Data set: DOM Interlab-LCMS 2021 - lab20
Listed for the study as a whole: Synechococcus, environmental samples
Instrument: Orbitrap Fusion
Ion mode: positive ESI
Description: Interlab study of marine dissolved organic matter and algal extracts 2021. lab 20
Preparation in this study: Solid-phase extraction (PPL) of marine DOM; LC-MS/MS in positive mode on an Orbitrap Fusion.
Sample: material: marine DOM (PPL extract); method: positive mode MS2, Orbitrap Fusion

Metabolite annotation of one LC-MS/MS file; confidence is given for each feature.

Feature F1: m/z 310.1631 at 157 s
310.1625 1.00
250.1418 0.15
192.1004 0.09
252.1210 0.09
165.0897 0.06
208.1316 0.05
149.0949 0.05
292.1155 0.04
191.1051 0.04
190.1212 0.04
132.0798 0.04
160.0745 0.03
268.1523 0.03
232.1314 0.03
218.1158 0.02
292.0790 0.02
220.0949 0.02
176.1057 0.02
Fragments: 252.1210 C13H18NO4+, 250.1418 C14H20NO3+, 192.1004 C11H14NO2+. The ion is C16H24NO5+. Confidence 0.99.

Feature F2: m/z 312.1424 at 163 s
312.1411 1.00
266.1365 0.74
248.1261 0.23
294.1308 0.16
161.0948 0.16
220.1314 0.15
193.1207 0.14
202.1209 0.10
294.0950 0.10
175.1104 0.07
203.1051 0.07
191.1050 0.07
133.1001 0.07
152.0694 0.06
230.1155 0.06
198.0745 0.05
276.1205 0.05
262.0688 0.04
Losses: H2O (water) to 294.1308, CH2O2 (formic acid (or H2O + CO)) to 266.1365. Formula C15H21NO6, ion [M+H]+. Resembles 3-Pyrrolidineacetic acid, 2-carboxy-4-[(1Z,3E,5R)-5-carboxy-1-methyl-1,3-hexadien-1-yl]-, (2S,3S,4S)- (CC(=CC=CC(C)C(=O)O)C1CNC(C(=O)O)C1CC(=O)O) but not peak for peak; possibly an isomer.

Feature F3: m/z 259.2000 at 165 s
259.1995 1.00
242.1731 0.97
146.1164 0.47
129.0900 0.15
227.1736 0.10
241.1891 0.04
Fragment formulas: 242.1731 C13H24NO3+, 146.1164 C7H16NO2+. Likely formula C13H26N2O3 ([M+H]+, ion C13H27N2O3+). Class: Fatty Acyls. Confidence 0.99.
Ranked candidates for C13H26N2O3 [M+H]+: methyl 6-(6-aminohexanoylamino)hexanoate, COC(=O)CCCCCNC(=O)CCCCCN (in silico) (0.21) | something else (0.79)

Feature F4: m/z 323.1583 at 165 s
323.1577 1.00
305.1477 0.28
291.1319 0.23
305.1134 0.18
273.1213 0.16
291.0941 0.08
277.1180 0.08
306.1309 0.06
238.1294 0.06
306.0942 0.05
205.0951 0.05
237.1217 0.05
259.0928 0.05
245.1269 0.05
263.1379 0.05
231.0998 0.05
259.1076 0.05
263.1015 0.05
Main product ions: 306.1309 C16H20NO5+, 305.1477 C16H21N2O4+, 291.1319 C15H19N2O4+, 273.1213 C15H17N2O3+. The ion is C16H23N2O5+. Confidence 0.99.

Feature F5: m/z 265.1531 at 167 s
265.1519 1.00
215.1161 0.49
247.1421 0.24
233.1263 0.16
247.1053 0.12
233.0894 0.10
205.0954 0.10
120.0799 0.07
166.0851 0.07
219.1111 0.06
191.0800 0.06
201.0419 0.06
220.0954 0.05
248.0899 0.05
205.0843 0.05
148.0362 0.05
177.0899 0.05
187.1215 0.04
The ion is C14H21N2O3+. Confidence 0.98.

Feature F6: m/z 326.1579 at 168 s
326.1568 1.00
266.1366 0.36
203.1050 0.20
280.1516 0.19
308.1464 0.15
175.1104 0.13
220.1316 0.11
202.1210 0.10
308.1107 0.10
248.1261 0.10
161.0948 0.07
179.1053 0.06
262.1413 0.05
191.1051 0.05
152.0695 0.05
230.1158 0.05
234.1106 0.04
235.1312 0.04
Likely formula C16H23NO6 ([M+H]+, ion C16H24NO6+). Class: Carboxylic acids and derivatives. Confidence 0.88.
Ranked candidates for C16H23NO6 [M+H]+: COC(=O)CC1C(C(C)=CC=CC(C)C(=O)O)CNC1C(=O)O (in silico) (0.09) | CC(=CC=CC(C)(C)C(=O)O)C1CNC(C(=O)O)C1CC(=O)O (0.06) | COC(=O)C(C)C=CC=C(C)C1CNC(C(=O)O)C1CC(=O)O (in silico) (0.03) | something else (0.82)

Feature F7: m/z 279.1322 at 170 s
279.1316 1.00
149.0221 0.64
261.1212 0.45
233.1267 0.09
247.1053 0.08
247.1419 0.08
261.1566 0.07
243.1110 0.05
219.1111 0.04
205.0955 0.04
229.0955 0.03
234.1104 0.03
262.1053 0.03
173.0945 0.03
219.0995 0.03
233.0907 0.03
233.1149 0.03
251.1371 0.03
Assigned ions: 261.1212 C14H17N2O3+, 233.1267 C13H17N2O2+, 149.0221 C8H5O3+. The ion is C14H19N2O4+. Confidence 0.91.

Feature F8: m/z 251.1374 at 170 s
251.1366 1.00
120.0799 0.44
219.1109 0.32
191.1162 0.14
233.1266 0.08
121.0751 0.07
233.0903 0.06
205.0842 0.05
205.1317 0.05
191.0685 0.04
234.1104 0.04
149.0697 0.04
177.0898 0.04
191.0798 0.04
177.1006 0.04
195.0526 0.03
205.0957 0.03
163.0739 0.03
Fragment formulas: 233.1266 C13H17N2O2+, 219.1109 C12H15N2O2+, 205.0842 C12H13O3+, 191.1162 C11H15N2O+, 121.0751 C7H9N2+, 120.0799 C8H10N+. The ion is C13H19N2O3+. Confidence 1.00.

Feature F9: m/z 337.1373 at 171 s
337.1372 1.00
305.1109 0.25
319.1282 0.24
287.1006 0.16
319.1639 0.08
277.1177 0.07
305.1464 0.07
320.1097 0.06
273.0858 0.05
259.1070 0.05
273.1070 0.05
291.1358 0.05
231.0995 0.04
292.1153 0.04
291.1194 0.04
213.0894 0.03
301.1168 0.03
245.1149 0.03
Peaks explained: 320.1097 C16H18NO6+, 305.1109 C15H17N2O5+, 292.1153 C15H18NO5+, 287.1006 C15H15N2O4+, 273.0858 C14H13N2O4+, 231.0995 C14H15O3+. The ion is C16H21N2O6+. Confidence 0.99.

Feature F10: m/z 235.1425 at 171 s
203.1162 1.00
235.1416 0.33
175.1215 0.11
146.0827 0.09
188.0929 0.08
Likely formula C13H18N2O2 ([M+H]+, ion C13H19N2O2+). Confidence 0.74.

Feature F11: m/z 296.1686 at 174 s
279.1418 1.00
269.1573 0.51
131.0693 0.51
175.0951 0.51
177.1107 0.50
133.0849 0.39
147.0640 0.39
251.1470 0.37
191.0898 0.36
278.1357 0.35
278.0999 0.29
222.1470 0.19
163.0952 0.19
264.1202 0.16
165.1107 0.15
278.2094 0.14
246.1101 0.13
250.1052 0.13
The ion is C12H26NO7+. Confidence 0.92.

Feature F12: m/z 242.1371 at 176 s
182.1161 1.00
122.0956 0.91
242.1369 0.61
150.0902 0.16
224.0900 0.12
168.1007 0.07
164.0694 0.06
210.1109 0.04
The ion is C12H20NO4+. Confidence 1.00.

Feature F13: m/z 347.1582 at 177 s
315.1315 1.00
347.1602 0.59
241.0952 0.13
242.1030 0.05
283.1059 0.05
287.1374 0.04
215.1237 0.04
Unknown.

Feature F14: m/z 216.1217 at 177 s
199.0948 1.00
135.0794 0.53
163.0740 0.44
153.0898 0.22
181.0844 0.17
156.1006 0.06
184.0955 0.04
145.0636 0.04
Main product ions: 199.0948 C10H15O4+, 181.0844 C10H13O3+, 163.0740 C10H11O2+, 156.1006 C8H14NO2+, 153.0898 C9H13O2+, 135.0794 C9H11O+. The ion is C10H18NO4+. Confidence 1.00.

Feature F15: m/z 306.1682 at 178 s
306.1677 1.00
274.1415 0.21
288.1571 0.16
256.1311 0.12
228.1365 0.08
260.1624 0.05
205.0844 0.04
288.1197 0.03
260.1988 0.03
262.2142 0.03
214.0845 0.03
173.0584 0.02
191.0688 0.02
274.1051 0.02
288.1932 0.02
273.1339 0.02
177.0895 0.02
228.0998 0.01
Assigned ions: 288.1571 C17H22NO3+, 274.1415 C16H20NO3+, 256.1311 C16H18NO2+. Likely formula C17H23NO4 ([M+H]+, ion C17H24NO4+). Confidence 0.88.
Ranked candidates for C17H23NO4 [M+H]+: COC1CC=C2CCN3CCCC4(O)COC(=O)C=C4C23C1 (0.20) | COC1CC=C2CCN3CCCC4(CO)OC(=O)C=C4C23C1 (0.06) | CCC1=CC2CC3(OC(=O)C=C13)C1CCC(C(OC)OC)N21 (0.04) | COC(=O)CCC1CC2=CC(=O)OC23CC1N1CCCCC13 (in silico) (0.03) | something else (0.67)

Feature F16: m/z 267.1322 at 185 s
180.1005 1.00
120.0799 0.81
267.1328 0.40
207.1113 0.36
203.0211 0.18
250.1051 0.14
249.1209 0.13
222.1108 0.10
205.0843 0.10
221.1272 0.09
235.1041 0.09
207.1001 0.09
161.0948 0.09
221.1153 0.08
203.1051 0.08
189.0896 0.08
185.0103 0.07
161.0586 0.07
Likely formula C13H18N2O4 ([M+H]+, ion C13H19N2O4+). Confidence 0.94.

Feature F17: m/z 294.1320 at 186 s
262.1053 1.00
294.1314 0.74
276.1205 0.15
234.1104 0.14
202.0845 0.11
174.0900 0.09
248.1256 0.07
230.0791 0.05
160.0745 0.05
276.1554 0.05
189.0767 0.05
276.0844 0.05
The ion is C15H20NO5+. Confidence 1.00.

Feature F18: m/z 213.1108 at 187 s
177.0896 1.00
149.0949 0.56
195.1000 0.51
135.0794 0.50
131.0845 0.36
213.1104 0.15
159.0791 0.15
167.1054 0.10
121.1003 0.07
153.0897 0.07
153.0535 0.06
The ion is C11H17O4+. Confidence 1.00.

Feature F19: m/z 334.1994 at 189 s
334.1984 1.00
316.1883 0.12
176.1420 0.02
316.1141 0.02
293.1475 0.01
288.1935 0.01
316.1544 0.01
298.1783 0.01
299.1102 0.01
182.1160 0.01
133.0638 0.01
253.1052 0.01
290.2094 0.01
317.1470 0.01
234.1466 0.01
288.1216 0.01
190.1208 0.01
Likely formula C19H27NO4 ([M+H]+, ion C19H28NO4+). Confidence 0.88.

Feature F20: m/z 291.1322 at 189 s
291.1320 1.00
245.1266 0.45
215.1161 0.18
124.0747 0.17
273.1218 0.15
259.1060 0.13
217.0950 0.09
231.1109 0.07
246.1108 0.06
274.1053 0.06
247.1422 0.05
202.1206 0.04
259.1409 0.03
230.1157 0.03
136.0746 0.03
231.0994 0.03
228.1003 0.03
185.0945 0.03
The ion is C15H19N2O4+. Confidence 1.00.

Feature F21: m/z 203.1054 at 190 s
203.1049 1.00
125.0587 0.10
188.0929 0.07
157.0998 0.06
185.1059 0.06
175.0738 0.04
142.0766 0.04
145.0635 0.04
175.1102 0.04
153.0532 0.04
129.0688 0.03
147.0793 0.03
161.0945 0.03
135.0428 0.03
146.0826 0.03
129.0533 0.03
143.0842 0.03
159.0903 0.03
The ion is C13H15O2+. Confidence 0.99.

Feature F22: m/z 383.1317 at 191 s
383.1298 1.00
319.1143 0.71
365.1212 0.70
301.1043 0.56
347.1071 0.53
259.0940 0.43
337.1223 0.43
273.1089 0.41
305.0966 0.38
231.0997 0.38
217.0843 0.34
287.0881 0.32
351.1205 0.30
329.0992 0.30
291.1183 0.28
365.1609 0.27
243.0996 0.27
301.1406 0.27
The ion is C18H23O9+. Confidence 1.00.

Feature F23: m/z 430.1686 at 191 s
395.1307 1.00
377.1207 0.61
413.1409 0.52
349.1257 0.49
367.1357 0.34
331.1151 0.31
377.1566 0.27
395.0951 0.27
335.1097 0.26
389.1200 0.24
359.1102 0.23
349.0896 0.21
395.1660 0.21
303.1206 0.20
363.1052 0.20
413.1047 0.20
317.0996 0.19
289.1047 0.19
Fragments: 413.1409 C19H25O10+, 395.1307 C19H23O9+, 377.1207 C19H21O8+. The ion is C19H28NO10+. Confidence 1.00.

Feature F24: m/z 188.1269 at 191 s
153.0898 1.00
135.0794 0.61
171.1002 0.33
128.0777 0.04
Likely formula C9H14O3 ([M+NH4]+, ion C9H18NO3+). Confidence 0.94.
Ranked candidates for C9H14O3 [M+NH4]+: 5-(4-oxopentyl)oxolan-2-one, CC(=O)CCCC1CCC(=O)O1 (0.22) | 6-(3-oxobutyl)oxan-2-one, CC(=O)CCC1CCCC(=O)O1 (0.04) | something else (0.74)

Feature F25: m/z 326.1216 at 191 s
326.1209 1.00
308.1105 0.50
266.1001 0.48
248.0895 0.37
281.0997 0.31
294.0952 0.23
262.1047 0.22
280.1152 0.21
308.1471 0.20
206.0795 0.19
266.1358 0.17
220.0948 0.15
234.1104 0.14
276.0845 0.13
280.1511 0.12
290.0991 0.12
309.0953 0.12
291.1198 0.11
Likely formula C15H19NO7 ([M+H]+, ion C15H20NO7+). Confidence 0.78.

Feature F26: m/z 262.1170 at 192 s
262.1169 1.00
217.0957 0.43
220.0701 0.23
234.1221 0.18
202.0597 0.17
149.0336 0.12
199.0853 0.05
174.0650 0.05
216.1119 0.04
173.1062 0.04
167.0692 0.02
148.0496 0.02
C13H15N3O3, seen as [M+H]+. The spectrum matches Imazapyr, c1cnc(C2=NC(C)(C(C)C)C(=O)N2)c(C(=O)O)c1 (MSI level 2). A positional isomer or stereoisomer could give the same spectrum.

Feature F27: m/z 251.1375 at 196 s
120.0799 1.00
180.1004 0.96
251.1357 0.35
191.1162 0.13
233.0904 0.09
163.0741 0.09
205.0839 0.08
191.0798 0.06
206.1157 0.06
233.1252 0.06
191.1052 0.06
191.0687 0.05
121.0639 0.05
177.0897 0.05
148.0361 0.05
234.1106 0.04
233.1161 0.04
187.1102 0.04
The ion is C13H19N2O3+. Confidence 1.00.

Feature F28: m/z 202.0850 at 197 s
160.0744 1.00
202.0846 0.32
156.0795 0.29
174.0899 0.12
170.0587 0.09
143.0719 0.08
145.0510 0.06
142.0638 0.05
The ion is C12H12NO2+. Confidence 1.00.

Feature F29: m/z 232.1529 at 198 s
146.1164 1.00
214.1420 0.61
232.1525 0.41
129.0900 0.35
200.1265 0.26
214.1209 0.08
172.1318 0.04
The ion is C11H22NO4+. Confidence 1.00.
